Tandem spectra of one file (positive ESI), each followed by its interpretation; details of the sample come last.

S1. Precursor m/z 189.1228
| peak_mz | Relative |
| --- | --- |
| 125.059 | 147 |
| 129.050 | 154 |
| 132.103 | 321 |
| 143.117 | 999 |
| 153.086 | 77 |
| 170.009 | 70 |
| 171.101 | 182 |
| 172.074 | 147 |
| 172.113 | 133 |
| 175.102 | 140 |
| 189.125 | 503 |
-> Likely formula C8H16N2O3 ([M+H]+, ion C8H17N2O3+). Class: Carboxylic acids and derivatives. RT = 0.8 min.
Assigned peaks: m/z 189.125 C8H17N2O3+ (precursor); m/z 143.117 C7H15N2O+ loss of CH2O2; m/z 132.103 C6H14NO2+ loss of C2H3NO; m/z 125.059 C7H9O2+ loss of CH8N2O
Candidates for C8H16N2O3 [M+H]+, with the chance of each: Gly-Leu, CC(C)CC(NC(=O)CN)C(=O)O (0.30); Gly-Ile, CCC(C)C(NC(=O)CN)C(=O)O (0.10); something else (0.60)

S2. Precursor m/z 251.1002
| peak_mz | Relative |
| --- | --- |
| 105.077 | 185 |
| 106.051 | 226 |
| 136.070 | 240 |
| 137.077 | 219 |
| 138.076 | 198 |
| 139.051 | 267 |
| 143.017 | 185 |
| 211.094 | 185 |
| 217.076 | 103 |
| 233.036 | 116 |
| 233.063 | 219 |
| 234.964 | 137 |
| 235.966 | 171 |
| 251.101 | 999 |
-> Likely formula C10H16N2O4 ([M+Na]+, ion C10H16N2NaO4+). This ion alone may not settle the call. RT = 1.3 min.
Assigned peaks: m/z 251.101 C10H16N2NaO4+ (precursor); m/z 211.094 C9H16NaO4+ loss of CN2; m/z 138.076 C4H12NO4+ loss of C6H4NNa; m/z 106.051 C3H8NO3+ loss of C7H8NNaO

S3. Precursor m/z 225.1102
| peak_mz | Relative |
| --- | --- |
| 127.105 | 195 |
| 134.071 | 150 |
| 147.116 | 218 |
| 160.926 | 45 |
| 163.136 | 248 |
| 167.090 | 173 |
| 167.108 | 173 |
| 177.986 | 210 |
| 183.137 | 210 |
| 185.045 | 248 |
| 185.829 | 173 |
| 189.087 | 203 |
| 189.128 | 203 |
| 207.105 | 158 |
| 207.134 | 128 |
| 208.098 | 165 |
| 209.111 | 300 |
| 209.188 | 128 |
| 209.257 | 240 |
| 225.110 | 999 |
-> Unknown. RT = 1.7 min

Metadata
Organism: Homo sapiens
Acquired on: maXis
Study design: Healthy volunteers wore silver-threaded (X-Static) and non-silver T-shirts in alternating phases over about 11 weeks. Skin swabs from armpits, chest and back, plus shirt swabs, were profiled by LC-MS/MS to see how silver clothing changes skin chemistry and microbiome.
This injection: clinical group: healthy; method: reverse phase C18, positive ESI, Maxis Impact II; time: Week 9; material: skin swab, lower back
Data set: Lululemon clothes study
Accession: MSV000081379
